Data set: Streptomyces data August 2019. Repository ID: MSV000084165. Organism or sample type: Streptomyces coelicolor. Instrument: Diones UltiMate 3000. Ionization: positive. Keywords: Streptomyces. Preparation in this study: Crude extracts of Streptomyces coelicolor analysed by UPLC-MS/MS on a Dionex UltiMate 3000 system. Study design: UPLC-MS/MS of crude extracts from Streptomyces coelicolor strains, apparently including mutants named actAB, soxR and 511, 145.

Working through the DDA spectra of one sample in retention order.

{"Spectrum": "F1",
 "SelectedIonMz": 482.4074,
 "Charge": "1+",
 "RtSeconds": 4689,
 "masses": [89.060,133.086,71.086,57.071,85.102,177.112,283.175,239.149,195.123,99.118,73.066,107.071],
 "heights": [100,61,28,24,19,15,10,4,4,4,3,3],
 "assignment": ["","","C5H11+","C4H9+","C6H13+","","","","","","",""]}
Call: Ion C25H56NO7+, likely [M+NH4]+ of C25H52O7; structure open. Likely class: Organooxygen compounds. Estimated probability 1.00.
Possible structures for C25H52O7 [M+NH4]+ (probability): 0.30 CCCCCCCCCCCCCOCCOCCOCCOCCOCCOCCO; 0.11 CC(C)CCCCCCCCCCOCCOCCOCCOCCOCCOCCO; 0.59 something else

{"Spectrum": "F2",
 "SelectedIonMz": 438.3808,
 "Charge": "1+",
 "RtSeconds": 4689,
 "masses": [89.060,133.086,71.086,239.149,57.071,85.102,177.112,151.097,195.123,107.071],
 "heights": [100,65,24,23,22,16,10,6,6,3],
 "assignment": ["","","C5H11+","","C4H9+","C6H13+","","C6H15O4+","",""]}
Call: Ion C23H52NO6+, likely [M+NH4]+ of C23H48O6; structure open. Likely class: Organooxygen compounds. Estimated probability 0.91.
Possible structures for C23H48O6 [M+NH4]+ (probability): 0.30 2-[2-[2-[2-(2-tridecoxyethoxy)ethoxy]ethoxy]ethoxy]ethanol, CCCCCCCCCCCCCOCCOCCOCCOCCOCCO; 0.07 CCCCCCCCCCCC(C)OCCOCCOCCOCCOCCO (in silico); 0.63 something else

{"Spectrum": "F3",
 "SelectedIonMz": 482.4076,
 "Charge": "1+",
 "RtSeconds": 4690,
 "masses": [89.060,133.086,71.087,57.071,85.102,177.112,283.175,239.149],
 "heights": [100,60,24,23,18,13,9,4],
 "assignment": ["","","C5H11+","C4H9+","C6H13+","","","C10H23O6+"]}
Call: Ion C25H56NO7+, likely [M+NH4]+ of C25H52O7; structure open. Likely class: Organooxygen compounds. Estimated probability 0.99.
Possible structures for C25H52O7 [M+NH4]+ (probability): 0.30 CCCCCCCCCCCCCOCCOCCOCCOCCOCCOCCO; 0.11 CC(C)CCCCCCCCCCOCCOCCOCCOCCOCCOCCO; 0.59 something else

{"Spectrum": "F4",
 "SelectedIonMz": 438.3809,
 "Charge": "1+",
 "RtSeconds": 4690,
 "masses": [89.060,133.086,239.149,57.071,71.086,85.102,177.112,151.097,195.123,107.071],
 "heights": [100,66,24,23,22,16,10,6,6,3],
 "assignment": ["","","","C4H9+","C5H11+","C6H13+","","C6H15O4+","C8H19O5+",""]}
Call: Ion C23H52NO6+, likely [M+NH4]+ of C23H48O6; structure open. Likely class: Organooxygen compounds. Estimated probability 0.91.
Possible structures for C23H48O6 [M+NH4]+ (probability): 0.30 2-[2-[2-[2-(2-tridecoxyethoxy)ethoxy]ethoxy]ethoxy]ethanol, CCCCCCCCCCCCCOCCOCCOCCOCCOCCO; 0.07 CCCCCCCCCCCC(C)OCCOCCOCCOCCOCCO (in silico); 0.63 something else

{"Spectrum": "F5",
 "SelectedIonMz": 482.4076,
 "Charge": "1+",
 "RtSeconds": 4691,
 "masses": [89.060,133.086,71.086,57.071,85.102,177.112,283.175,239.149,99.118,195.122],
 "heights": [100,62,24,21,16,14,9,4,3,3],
 "assignment": ["","","C5H11+","C4H9+","C6H13+","","","C10H23O6+","",""]}
Call: Ion C25H56NO7+, likely [M+NH4]+ of C25H52O7; structure open. Likely class: Organooxygen compounds. Estimated probability 0.99.
Possible structures for C25H52O7 [M+NH4]+ (probability): 0.30 CCCCCCCCCCCCCOCCOCCOCCOCCOCCOCCO; 0.11 CC(C)CCCCCCCCCCOCCOCCOCCOCCOCCOCCO; 0.59 something else

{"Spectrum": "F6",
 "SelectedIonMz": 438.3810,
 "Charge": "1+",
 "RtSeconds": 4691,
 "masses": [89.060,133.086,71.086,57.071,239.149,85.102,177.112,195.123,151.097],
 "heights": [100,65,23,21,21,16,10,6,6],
 "assignment": ["","","C5H11+","C4H9+","","C6H13+","","","C6H15O4+"]}
Call: Ion C23H52NO6+, likely [M+NH4]+ of C23H48O6; structure open. Likely class: Organooxygen compounds. Estimated probability 0.99.
Possible structures for C23H48O6 [M+NH4]+ (probability): 0.30 2-[2-[2-[2-(2-tridecoxyethoxy)ethoxy]ethoxy]ethoxy]ethanol, CCCCCCCCCCCCCOCCOCCOCCOCCOCCO; 0.70 something else

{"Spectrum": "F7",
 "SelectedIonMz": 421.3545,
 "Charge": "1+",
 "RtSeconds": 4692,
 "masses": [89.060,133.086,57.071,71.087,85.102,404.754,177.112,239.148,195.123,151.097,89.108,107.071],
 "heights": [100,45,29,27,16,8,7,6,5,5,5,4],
 "assignment": ["","","C4H9+","C5H11+","C6H13+","","","","C8H19O5+","C6H15O4+","",""]}
Call: Ion C23H49O6+, likely [M+H]+ of C23H48O6; structure open. Likely class: Organooxygen compounds. Estimated probability 0.98.
Possible structures for C23H48O6 [M+H]+ (probability): 0.48 2-[2-[2-[2-(2-tridecoxyethoxy)ethoxy]ethoxy]ethoxy]ethanol, CCCCCCCCCCCCCOCCOCCOCCOCCOCCO; 0.52 something else

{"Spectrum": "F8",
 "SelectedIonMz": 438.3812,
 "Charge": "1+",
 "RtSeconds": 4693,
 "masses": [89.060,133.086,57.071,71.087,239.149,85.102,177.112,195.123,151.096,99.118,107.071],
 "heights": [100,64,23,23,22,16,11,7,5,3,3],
 "assignment": ["","","C4H9+","C5H11+","","C6H13+","","","C6H15O4+","",""]}
Call: Ion C23H52NO6+, likely [M+NH4]+ of C23H48O6; structure open. Likely class: Organooxygen compounds. Estimated probability 0.99.
Possible structures for C23H48O6 [M+NH4]+ (probability): 0.30 2-[2-[2-[2-(2-tridecoxyethoxy)ethoxy]ethoxy]ethoxy]ethanol, CCCCCCCCCCCCCOCCOCCOCCOCCOCCO; 0.70 something else

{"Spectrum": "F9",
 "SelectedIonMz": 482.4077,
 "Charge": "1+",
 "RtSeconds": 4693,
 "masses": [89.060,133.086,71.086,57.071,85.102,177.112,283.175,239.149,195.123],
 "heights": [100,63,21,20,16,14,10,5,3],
 "assignment": ["","","C5H11+","C4H9+","C6H13+","","","",""]}
Call: Ion C25H56NO7+, likely [M+NH4]+ of C25H52O7; structure open. Likely class: Organooxygen compounds. Estimated probability 0.99.
Possible structures for C25H52O7 [M+NH4]+ (probability): 0.30 CCCCCCCCCCCCCOCCOCCOCCOCCOCCOCCO; 0.11 CC(C)CCCCCCCCCCOCCOCCOCCOCCOCCOCCO; 0.59 something else

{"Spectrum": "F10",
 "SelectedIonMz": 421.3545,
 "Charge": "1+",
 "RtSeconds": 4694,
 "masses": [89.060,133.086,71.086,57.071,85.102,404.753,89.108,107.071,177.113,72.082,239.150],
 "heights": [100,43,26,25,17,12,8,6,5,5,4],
 "assignment": ["","","C5H11+","C4H9+","C6H13+","","","C4H11O3+","","","C10H23O6+"]}
Call: Ion C23H49O6+, likely [M+H]+ of C23H48O6; structure open. Likely class: Organooxygen compounds. Estimated probability 0.97.
Possible structures for C23H48O6 [M+H]+ (probability): 0.48 2-[2-[2-[2-(2-tridecoxyethoxy)ethoxy]ethoxy]ethoxy]ethanol, CCCCCCCCCCCCCOCCOCCOCCOCCOCCO; 0.52 something else

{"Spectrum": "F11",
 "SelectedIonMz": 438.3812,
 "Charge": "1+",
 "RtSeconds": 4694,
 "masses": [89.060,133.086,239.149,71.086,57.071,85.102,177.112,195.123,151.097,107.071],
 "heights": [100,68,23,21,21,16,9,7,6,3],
 "assignment": ["","","","C5H11+","C4H9+","C6H13+","","","C6H15O4+",""]}
Call: Ion C23H52NO6+, likely [M+NH4]+ of C23H48O6; structure open. Estimated probability 0.91.
Possible structures for C23H48O6 [M+NH4]+ (probability): 0.30 2-[2-[2-[2-(2-tridecoxyethoxy)ethoxy]ethoxy]ethoxy]ethanol, CCCCCCCCCCCCCOCCOCCOCCOCCOCCO; 0.07 CCCCCCCCCCCC(C)OCCOCCOCCOCCOCCO (in silico); 0.63 something else

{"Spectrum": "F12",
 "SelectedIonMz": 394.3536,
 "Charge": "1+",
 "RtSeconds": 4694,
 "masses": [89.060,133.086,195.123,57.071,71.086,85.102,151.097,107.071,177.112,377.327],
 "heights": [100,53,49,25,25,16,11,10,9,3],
 "assignment": ["","","C8H19O5+","C4H9+","C5H11+","C6H13+","C6H15O4+","C4H11O3+","",""]}
Call: Ion C21H48NO5+, likely [M+NH4]+ of C21H44O5; structure open. Likely class: Organooxygen compounds. Estimated probability 0.99.
Possible structures for C21H44O5 [M+NH4]+ (probability): 0.30 2-[2-[2-(2-tridecoxyethoxy)ethoxy]ethoxy]ethanol, CCCCCCCCCCCCCOCCOCCOCCOCCO; 0.05 2-[2-[2-[2-(11-methyldodecoxy)ethoxy]ethoxy]ethoxy]ethanol, CC(C)CCCCCCCCCCOCCOCCOCCOCCO; 0.65 something else

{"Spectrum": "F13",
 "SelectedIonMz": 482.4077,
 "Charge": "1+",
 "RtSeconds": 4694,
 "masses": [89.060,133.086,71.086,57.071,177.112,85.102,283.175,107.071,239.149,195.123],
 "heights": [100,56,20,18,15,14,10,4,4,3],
 "assignment": ["","","C5H11+","C4H9+","","C6H13+","","","",""]}
Call: Ion C25H56NO7+, likely [M+NH4]+ of C25H52O7; structure open. Estimated probability 0.99.
Possible structures for C25H52O7 [M+NH4]+ (probability): 0.30 CCCCCCCCCCCCCOCCOCCOCCOCCOCCOCCO; 0.11 CC(C)CCCCCCCCCCOCCOCCOCCOCCOCCOCCO; 0.59 something else

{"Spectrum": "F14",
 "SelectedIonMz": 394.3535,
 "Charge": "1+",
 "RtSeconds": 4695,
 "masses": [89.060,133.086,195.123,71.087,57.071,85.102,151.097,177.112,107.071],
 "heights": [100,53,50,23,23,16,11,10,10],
 "assignment": ["","","C8H19O5+","C5H11+","C4H9+","C6H13+","C6H15O4+","","C4H11O3+"]}
Call: Ion C21H48NO5+, likely [M+NH4]+ of C21H44O5; structure open. Likely class: Organooxygen compounds. Estimated probability 0.99.
Possible structures for C21H44O5 [M+NH4]+ (probability): 0.30 2-[2-[2-(2-tridecoxyethoxy)ethoxy]ethoxy]ethanol, CCCCCCCCCCCCCOCCOCCOCCOCCO; 0.05 2-[2-[2-[2-(11-methyldodecoxy)ethoxy]ethoxy]ethoxy]ethanol, CC(C)CCCCCCCCCCOCCOCCOCCOCCO; 0.65 something else

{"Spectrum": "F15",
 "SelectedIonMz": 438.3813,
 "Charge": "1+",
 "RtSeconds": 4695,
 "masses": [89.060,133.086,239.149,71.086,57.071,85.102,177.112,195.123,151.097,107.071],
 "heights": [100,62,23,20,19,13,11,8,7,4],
 "assignment": ["","","","C5H11+","C4H9+","C6H13+","","","C6H15O4+","C4H11O3+"]}
Call: Ion C23H52NO6+, likely [M+NH4]+ of C23H48O6; structure open. Likely class: Organooxygen compounds. Estimated probability 0.91.
Possible structures for C23H48O6 [M+NH4]+ (probability): 0.30 2-[2-[2-[2-(2-tridecoxyethoxy)ethoxy]ethoxy]ethoxy]ethanol, CCCCCCCCCCCCCOCCOCCOCCOCCOCCO; 0.07 CCCCCCCCCCCC(C)OCCOCCOCCOCCOCCO (in silico); 0.63 something else

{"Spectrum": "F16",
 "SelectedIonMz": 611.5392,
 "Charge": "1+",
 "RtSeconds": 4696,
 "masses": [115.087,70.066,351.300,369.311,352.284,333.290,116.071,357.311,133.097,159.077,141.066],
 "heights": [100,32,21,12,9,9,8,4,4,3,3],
 "assignment": ["C5H11N2O+","C4H8N+","","","","","C5H10NO2+","","","",""]}
Call: Ion C36H71N2O5+, likely [M+H]+ of C36H70N2O5; structure open. Likely class: Carboxylic acids and derivatives. Estimated probability 1.00.
Possible structures for C36H70N2O5 [M+H]+ (probability): 0.08 CCCCCCCCCCCCCC(CC(=O)NC(CCCN)C(=O)O)OC(=O)CCCCCCCCCCCC(C)C (in silico); 0.03 CC(C)CCCCCCCCCCCC(=O)OC(CCCCCCCCCCC(C)C)CC(=O)NC(CCCN)C(=O)O (in silico); 0.89 something else

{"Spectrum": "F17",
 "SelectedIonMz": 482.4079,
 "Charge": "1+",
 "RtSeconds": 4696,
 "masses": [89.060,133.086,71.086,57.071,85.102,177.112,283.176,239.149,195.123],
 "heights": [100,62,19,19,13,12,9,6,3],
 "assignment": ["","","C5H11+","C4H9+","C6H13+","","","",""]}
Call: Ion C25H56NO7+, likely [M+NH4]+ of C25H52O7; structure open. Likely class: Organooxygen compounds. Estimated probability 0.98.
Possible structures for C25H52O7 [M+NH4]+ (probability): 0.30 CCCCCCCCCCCCCOCCOCCOCCOCCOCCOCCO; 0.11 CC(C)CCCCCCCCCCOCCOCCOCCOCCOCCOCCO; 0.59 something else

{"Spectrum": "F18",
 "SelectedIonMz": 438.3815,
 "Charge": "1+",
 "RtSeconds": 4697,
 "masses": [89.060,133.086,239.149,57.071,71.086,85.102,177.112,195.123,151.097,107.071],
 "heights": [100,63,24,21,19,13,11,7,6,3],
 "assignment": ["","","","C4H9+","C5H11+","C6H13+","","C8H19O5+","C6H15O4+",""]}
Call: Ion C23H52NO6+, likely [M+NH4]+ of C23H48O6; structure open. Likely class: Organooxygen compounds. Estimated probability 0.91.
Possible structures for C23H48O6 [M+NH4]+ (probability): 0.30 2-[2-[2-[2-(2-tridecoxyethoxy)ethoxy]ethoxy]ethoxy]ethanol, CCCCCCCCCCCCCOCCOCCOCCOCCOCCO; 0.07 CCCCCCCCCCCC(C)OCCOCCOCCOCCOCCO (in silico); 0.63 something else

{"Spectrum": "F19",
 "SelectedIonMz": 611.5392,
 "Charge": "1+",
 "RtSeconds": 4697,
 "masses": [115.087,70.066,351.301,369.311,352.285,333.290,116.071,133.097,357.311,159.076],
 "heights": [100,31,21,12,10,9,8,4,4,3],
 "assignment": ["C5H11N2O+","C4H8N+","","","","","C5H10NO2+","C5H13N2O2+","",""]}
Call: Ion C36H71N2O5+, likely [M+H]+ of C36H70N2O5; structure open. Likely class: Carboxylic acids and derivatives. Estimated probability 1.00.
Possible structures for C36H70N2O5 [M+H]+ (probability): 0.08 CCCCCCCCCCCCCC(CC(=O)NC(CCCN)C(=O)O)OC(=O)CCCCCCCCCCCC(C)C (in silico); 0.03 CC(C)CCCCCCCCCCCC(=O)OC(CCCCCCCCCCC(C)C)CC(=O)NC(CCCN)C(=O)O (in silico); 0.89 something else

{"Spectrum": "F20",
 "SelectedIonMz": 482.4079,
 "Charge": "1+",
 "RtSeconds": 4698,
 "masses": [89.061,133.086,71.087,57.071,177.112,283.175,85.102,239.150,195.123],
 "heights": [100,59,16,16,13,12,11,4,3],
 "assignment": ["","","C5H11+","C4H9+","","","C6H13+","C10H23O6+",""]}
Call: Ion C25H56NO7+, likely [M+NH4]+ of C25H52O7; structure open. Likely class: Organooxygen compounds. Estimated probability 0.99.
Possible structures for C25H52O7 [M+NH4]+ (probability): 0.30 CCCCCCCCCCCCCOCCOCCOCCOCCOCCOCCO; 0.11 CC(C)CCCCCCCCCCOCCOCCOCCOCCOCCOCCO; 0.59 something else

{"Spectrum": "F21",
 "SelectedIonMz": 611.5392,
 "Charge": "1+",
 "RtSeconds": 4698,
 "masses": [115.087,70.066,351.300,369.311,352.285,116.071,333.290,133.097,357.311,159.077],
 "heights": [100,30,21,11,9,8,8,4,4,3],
 "assignment": ["C5H11N2O+","C4H8N+","","","","C5H10NO2+","","C5H13N2O2+","",""]}
Call: Ion C36H71N2O5+, likely [M+H]+ of C36H70N2O5; structure open. Likely class: Carboxylic acids and derivatives. Estimated probability 1.00.
Possible structures for C36H70N2O5 [M+H]+ (probability): 0.08 CCCCCCCCCCCCCC(CC(=O)NC(CCCN)C(=O)O)OC(=O)CCCCCCCCCCCC(C)C (in silico); 0.03 CC(C)CCCCCCCCCCCC(=O)OC(CCCCCCCCCCC(C)C)CC(=O)NC(CCCN)C(=O)O (in silico); 0.89 something else

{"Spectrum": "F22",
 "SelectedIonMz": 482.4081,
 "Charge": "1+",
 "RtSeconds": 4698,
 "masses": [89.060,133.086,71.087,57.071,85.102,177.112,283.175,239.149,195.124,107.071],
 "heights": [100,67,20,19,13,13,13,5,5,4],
 "assignment": ["","","C5H11+","C4H9+","C6H13+","","","","C8H19O5+",""]}
Call: Ion C25H56NO7+, likely [M+NH4]+ of C25H52O7; structure open. Estimated probability 0.99.
Possible structures for C25H52O7 [M+NH4]+ (probability): 0.30 CCCCCCCCCCCCCOCCOCCOCCOCCOCCOCCO; 0.11 CC(C)CCCCCCCCCCOCCOCCOCCOCCOCCOCCO; 0.59 something else

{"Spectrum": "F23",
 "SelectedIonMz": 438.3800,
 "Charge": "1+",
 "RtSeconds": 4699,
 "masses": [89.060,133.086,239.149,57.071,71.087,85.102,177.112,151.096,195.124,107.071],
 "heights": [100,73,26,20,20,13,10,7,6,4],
 "assignment": ["","","","C4H9+","C5H11+","C6H13+","","","C8H19O5+","C4H11O3+"]}
Call: Ion C23H52NO6+, likely [M+NH4]+ of C23H48O6; structure open. Likely class: Organooxygen compounds. Estimated probability 0.92.
Possible structures for C23H48O6 [M+NH4]+ (probability): 0.30 2-[2-[2-[2-(2-tridecoxyethoxy)ethoxy]ethoxy]ethoxy]ethanol, CCCCCCCCCCCCCOCCOCCOCCOCCOCCO; 0.07 CCCCCCCCCCCC(C)OCCOCCOCCOCCOCCO (in silico); 0.63 something else

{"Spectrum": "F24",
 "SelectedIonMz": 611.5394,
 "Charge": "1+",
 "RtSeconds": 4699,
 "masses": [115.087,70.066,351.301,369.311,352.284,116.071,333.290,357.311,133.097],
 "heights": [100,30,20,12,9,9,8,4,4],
 "assignment": ["C5H11N2O+","C4H8N+","","","","C5H10NO2+","","",""]}
Call: Ion C36H71N2O5+, likely [M+H]+ of C36H70N2O5; structure open. Likely class: Carboxylic acids and derivatives. Estimated probability 1.00.
Possible structures for C36H70N2O5 [M+H]+ (probability): 0.08 CCCCCCCCCCCCCC(CC(=O)NC(CCCN)C(=O)O)OC(=O)CCCCCCCCCCCC(C)C (in silico); 0.03 CC(C)CCCCCCCCCCCC(=O)OC(CCCCCCCCCCC(C)C)CC(=O)NC(CCCN)C(=O)O (in silico); 0.89 something else

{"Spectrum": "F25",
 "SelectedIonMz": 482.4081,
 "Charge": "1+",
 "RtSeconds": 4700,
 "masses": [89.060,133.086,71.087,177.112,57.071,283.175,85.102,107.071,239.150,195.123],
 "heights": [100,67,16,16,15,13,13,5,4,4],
 "assignment": ["","","C5H11+","","C4H9+","","C6H13+","C4H11O3+","",""]}
Call: Ion C25H56NO7+, likely [M+NH4]+ of C25H52O7; structure open. Likely class: Organooxygen compounds. Estimated probability 0.98.
Possible structures for C25H52O7 [M+NH4]+ (probability): 0.30 CCCCCCCCCCCCCOCCOCCOCCOCCOCCOCCO; 0.11 CC(C)CCCCCCCCCCOCCOCCOCCOCCOCCOCCO; 0.59 something else
